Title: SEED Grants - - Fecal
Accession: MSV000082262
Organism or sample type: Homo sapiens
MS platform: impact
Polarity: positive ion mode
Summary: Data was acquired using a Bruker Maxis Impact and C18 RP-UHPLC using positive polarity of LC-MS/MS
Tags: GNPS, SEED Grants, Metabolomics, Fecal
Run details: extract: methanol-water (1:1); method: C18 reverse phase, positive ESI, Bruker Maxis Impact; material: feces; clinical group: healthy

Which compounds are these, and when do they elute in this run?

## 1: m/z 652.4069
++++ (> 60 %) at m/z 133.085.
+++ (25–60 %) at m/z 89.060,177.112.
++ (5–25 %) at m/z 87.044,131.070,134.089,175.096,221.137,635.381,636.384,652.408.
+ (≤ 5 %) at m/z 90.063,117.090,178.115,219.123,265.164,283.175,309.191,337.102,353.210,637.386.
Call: [M+NH4]+ of C28H58O15. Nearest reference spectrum HO-PEG14-OH, C(CO)OCCOCCOCCOCCOCCOCCOCCOCCOCCOCCOCCOCCOCCO; the fit is partial, so an isomer is as likely. RT 3.5 min.
Peak assignments: 652.408 = C28H62NO15+ (precursor); 221.137 = C10H21O5+; 177.112 = C8H17O4+; 175.096 = C8H15O4+; 133.085 = C6H13O3+; 131.070 = C6H11O3+; 117.090 = C6H13O2+; 89.060 = C4H9O2+; 87.044 = C4H7O2+

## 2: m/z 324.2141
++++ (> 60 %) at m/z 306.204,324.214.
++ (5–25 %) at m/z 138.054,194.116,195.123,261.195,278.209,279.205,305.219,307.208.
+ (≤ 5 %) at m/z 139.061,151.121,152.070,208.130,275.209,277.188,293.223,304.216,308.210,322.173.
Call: Likely formula C18H29NO4 ([M+H]+, ion C18H30NO4+). RT 4.2 min.
Peak assignments: 324.214 = C18H30NO4+ (precursor); 306.204 = C18H28NO3+; 278.209 = C17H28NO2+; 138.054 = C7H8NO2+

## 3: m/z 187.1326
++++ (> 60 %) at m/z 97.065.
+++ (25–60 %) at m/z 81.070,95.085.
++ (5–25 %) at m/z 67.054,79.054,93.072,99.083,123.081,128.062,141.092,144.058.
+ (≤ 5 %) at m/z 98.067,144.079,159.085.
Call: Likely formula C10H18O3 ([M+H]+, ion C10H19O3+). RT 3.1 min.
Candidates for C10H18O3 [M+H]+, with the chance of each: ethyl 3-(oxan-3-yl)propanoate, CCOC(=O)CCC1CCCOC1 (0.18); something else (0.82)
Peak assignments: 141.092 = C8H13O2+; 123.081 = C8H11O+; 97.065 = C6H9O+; 95.085 = C7H11+; 93.072 = C7H9+; 81.070 = C6H9+; 79.054 = C6H7+; 67.054 = C5H7+

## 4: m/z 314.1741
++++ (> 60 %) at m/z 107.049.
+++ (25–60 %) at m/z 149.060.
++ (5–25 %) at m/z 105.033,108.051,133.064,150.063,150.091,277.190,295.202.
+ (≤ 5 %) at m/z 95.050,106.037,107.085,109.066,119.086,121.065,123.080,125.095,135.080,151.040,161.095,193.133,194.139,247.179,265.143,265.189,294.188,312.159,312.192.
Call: Composition C19H24NO3+; not identified further. RT 3.2 min.
Peak assignments: 150.091 = C9H12NO+; 149.060 = C9H9O2+; 133.064 = C9H9O+; 107.049 = C7H7O+; 105.033 = C7H5O+

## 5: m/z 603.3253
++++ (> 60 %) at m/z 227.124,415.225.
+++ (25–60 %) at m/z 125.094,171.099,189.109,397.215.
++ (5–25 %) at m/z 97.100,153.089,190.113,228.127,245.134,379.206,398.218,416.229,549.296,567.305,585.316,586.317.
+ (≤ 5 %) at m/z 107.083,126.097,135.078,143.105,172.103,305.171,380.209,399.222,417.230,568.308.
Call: Ion C26H42F3N8O5+; neutral C26H41F3N8O5, RDBE 9; structure open. RT 5.8 min.
Peak assignments: 585.316 = C26H40F3N8O4+; 567.305 = C26H38F3N8O3+; 549.296 = C26H36F3N8O2+; 97.100 = C7H13+

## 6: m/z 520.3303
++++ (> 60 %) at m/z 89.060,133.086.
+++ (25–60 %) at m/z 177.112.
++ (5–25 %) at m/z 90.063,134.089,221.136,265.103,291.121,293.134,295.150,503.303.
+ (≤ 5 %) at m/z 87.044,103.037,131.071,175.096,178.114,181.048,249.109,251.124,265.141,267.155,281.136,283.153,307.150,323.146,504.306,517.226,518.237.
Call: Formula C22H46O12, ion [M+NH4]+. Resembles undecaethylene glycol (OCCOCCOCCOCCOCCOCCOCCOCCOCCOCCOCCO) but not peak for peak; possibly an isomer. RT 3.2 min.
Peak assignments: 503.303 = C22H47O12+; 221.136 = C10H21O5+; 177.112 = C8H17O4+; 175.096 = C8H15O4+; 133.086 = C6H13O3+; 131.071 = C6H11O3+; 89.060 = C4H9O2+; 87.044 = C4H7O2+

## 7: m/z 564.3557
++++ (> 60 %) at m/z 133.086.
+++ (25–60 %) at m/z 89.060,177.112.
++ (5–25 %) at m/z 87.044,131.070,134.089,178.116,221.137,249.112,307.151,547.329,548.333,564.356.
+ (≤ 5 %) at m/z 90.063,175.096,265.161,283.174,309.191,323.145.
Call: [M+NH4]+ of C24H50O13. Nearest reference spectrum dodecaethylene glycol, OCCOCCOCCOCCOCCOCCOCCOCCOCCOCCOCCOCCO; the fit is partial, so an isomer is as likely. RT 3.3 min.
Peak assignments: 564.356 = C24H54NO13+ (precursor); 547.329 = C24H51O13+; 309.191 = C14H29O7+; 265.161 = C19H21O+; 221.137 = C10H21O5+; 177.112 = C8H17O4+; 175.096 = C8H15O4+; 133.086 = C6H13O3+; 131.070 = C6H11O3+; 89.060 = C4H9O2+; 87.044 = C4H7O2+

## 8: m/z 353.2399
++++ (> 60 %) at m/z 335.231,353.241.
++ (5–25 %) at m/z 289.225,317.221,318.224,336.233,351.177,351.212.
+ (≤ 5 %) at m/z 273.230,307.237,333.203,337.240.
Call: Likely formula C19H32N2O4 ([M+H]+, ion C19H33N2O4+). RT 3.8 min.
Peak assignments: 353.241 = C19H33N2O4+ (precursor); 335.231 = C19H31N2O3+; 317.221 = C19H29N2O2+

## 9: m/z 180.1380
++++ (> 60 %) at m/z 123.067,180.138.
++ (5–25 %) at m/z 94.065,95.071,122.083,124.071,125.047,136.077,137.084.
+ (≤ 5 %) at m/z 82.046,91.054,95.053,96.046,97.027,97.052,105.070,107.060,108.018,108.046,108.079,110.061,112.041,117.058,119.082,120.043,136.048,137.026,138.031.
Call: Composition C11H18NO+; not identified further. RT 3.2 min.
Peak assignments: 180.138 = C11H18NO+ (precursor); 136.077 = C8H10NO+; 110.061 = C6H8NO+; 105.070 = C8H9+; 94.065 = C6H8N+

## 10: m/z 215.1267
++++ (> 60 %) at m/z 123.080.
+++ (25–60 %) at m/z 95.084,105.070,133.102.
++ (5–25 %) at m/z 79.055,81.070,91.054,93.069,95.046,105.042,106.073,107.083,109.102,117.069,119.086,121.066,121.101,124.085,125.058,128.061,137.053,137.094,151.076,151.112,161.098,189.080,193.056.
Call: Likely formula C11H18O4 ([M+H]+, ion C11H19O4+). RT 3.5 min.
Peak assignments: 161.098 = C11H13O+; 151.112 = C10H15O+; 151.076 = C9H11O2+; 133.102 = C10H13+; 123.080 = C8H11O+; 121.101 = C9H13+; 121.066 = C8H9O+; 119.086 = C9H11+; 117.069 = C9H9+; 109.102 = C8H13+; 105.070 = C8H9+; 95.084 = C7H11+; 93.069 = C7H9+; 91.054 = C7H7+; 81.070 = C6H9+; 79.055 = C6H7+

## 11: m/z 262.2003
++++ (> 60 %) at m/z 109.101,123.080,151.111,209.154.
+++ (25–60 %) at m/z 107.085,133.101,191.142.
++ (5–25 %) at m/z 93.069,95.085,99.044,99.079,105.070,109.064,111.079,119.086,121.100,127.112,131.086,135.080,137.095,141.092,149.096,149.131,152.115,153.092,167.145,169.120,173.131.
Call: Likely formula C13H24O4 ([M+NH4]+, ion C13H28NO4+). RT 3.4 min.
Peak assignments: 209.154 = C13H21O2+; 191.142 = C13H19O+; 173.131 = C13H17+; 167.145 = C11H19O+; 151.111 = C10H15O+; 149.131 = C11H17+; 149.096 = C10H13O+; 141.092 = C8H13O2+; 137.095 = C9H13O+; 135.080 = C9H11O+; 133.101 = C10H13+; 131.086 = C10H11+; 127.112 = C8H15O+; 123.080 = C8H11O+; 121.100 = C9H13+; 119.086 = C9H11+; 111.079 = C7H11O+; 109.101 = C8H13+; 109.064 = C7H9O+; 107.085 = C8H11+; 105.070 = C8H9+; 99.079 = C6H11O+; 99.044 = C5H7O2+; 95.085 = C7H11+; 93.069 = C7H9+

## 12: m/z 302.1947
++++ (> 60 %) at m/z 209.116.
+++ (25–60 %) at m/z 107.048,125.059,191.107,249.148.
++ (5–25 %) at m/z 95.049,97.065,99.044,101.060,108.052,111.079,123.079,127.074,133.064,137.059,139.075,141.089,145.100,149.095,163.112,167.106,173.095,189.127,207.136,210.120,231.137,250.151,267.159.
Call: Likely formula C15H24O5 ([M+NH4]+, ion C15H28NO5+). RT 3.6 min.
Peak assignments: 267.159 = C15H23O4+; 249.148 = C15H21O3+; 231.137 = C15H19O2+; 209.116 = C12H17O3+; 207.136 = C13H19O2+; 191.107 = C12H15O2+; 189.127 = C13H17O+; 173.095 = C12H13O+; 167.106 = C10H15O2+; 163.112 = C11H15O+; 149.095 = C10H13O+; 145.100 = C11H13+; 139.075 = C8H11O2+; 137.059 = C8H9O2+; 133.064 = C9H9O+; 127.074 = C7H11O2+; 125.059 = C7H9O2+; 123.079 = C8H11O+; 111.079 = C7H11O+; 107.048 = C7H7O+; 101.060 = C5H9O2+; 99.044 = C5H7O2+; 97.065 = C6H9O+; 95.049 = C6H7O+

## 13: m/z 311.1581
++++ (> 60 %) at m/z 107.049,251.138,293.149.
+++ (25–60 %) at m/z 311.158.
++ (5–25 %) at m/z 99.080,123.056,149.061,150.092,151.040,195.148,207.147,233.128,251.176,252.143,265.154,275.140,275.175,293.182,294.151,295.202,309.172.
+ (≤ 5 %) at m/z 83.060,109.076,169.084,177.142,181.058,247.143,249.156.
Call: Composition C15H23N2O5+; not identified further. RT 3.2 min.
Peak assignments: 311.158 = C15H23N2O5+ (precursor); 293.149 = C15H21N2O4+; 275.140 = C15H19N2O3+; 265.154 = C14H21N2O3+; 251.138 = C13H19N2O3+; 247.143 = C14H19N2O2+; 233.128 = C13H17N2O2+; 195.148 = C11H19N2O+; 169.084 = C4H13N2O5+; 151.040 = C8H7O3+; 150.092 = C9H12NO+; 149.061 = C9H9O2+; 123.056 = C6H7N2O+; 109.076 = C6H9N2+; 107.049 = C7H7O+; 99.080 = C6H11O+; 83.060 = C4H7N2+

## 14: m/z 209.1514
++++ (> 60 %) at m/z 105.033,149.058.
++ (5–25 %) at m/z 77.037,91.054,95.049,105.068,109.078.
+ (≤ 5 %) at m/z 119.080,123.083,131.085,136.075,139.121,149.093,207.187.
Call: Composition C13H21O2+; not identified further. RT 4.7 min.
Peak assignments: 105.033 = C7H5O+; 95.049 = C6H7O+; 91.054 = C7H7+; 77.037 = C6H5+

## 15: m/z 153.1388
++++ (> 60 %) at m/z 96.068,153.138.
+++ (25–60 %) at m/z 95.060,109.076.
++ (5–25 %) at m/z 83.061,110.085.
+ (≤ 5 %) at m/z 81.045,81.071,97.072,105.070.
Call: Composition C9H17N2+; not identified further. Class: Azoles. RT 3.0 min.
Peak assignments: 153.138 = C9H17N2+ (precursor); 109.076 = C6H9N2+; 95.060 = C5H7N2+; 83.061 = C4H7N2+; 81.045 = C4H5N2+

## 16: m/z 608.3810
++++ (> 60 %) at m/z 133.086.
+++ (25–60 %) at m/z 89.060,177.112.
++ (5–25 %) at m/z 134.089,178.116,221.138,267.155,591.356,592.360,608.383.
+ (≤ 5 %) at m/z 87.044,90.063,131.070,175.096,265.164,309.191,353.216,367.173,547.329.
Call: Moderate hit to HO-PEG13-OH, OCCOCCOCCOCCOCCOCCOCCOCCOCCOCCOCCOCCOCCO; C26H54O14 as [M+NH4]+. The formula is firmer than the structure. RT 3.4 min.
Peak assignments: 608.383 = C26H58NO14+ (precursor); 309.191 = C14H29O7+; 265.164 = C12H25O6+; 221.138 = C10H21O5+; 177.112 = C8H17O4+; 133.086 = C6H13O3+; 89.060 = C4H9O2+; 87.044 = C4H7O2+

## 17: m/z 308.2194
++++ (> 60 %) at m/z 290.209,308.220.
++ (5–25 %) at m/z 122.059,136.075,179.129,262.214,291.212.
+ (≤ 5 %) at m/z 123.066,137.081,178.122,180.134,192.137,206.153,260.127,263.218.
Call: Likely formula C18H29NO3 ([M+H]+, ion C18H30NO3+). RT 4.2 min.
Candidates for C18H29NO3 [M+H]+, with the chance of each: 1-hydroxy-12-(5-hydroxy-6-methylpyridin-2-yl)dodecan-6-one, Cc1nc(CCCCCCC(=O)CCCCCO)ccc1O (0.07); CCCCCc1nc(CCCCCCCC(=O)O)ccc1O (in silico) (0.06); something else (0.87)
Peak assignments: 308.220 = C18H30NO3+ (precursor); 290.209 = C18H28NO2+; 262.214 = C17H28NO+; 192.137 = C12H18NO+; 136.075 = C8H10NO+; 122.059 = C7H8NO+

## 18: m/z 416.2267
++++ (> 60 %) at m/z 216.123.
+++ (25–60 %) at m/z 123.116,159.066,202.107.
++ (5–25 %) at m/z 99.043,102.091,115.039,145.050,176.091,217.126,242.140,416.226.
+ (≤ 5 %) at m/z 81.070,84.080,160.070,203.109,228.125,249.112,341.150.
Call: Likely formula C20H33NO8 ([M+H]+, ion C20H34NO8+). RT 2.9 min.
Candidates for C20H33NO8 [M+H]+, with the chance of each: COC(=O)CCC(=O)OCCN1C(C)(C)CC(OC(=O)CCC(=O)O)CC1(C)C (in silico) (0.17); something else (0.83)
Peak assignments: 416.226 = C20H34NO8+ (precursor); 242.140 = C12H20NO4+; 216.123 = C10H18NO4+; 202.107 = C9H16NO4+; 176.091 = C7H14NO4+; 159.066 = C7H11O4+; 145.050 = C6H9O4+; 123.116 = C9H15+; 115.039 = C5H7O3+; 102.091 = C5H12NO+; 99.043 = C5H7O2+; 81.070 = C6H9+
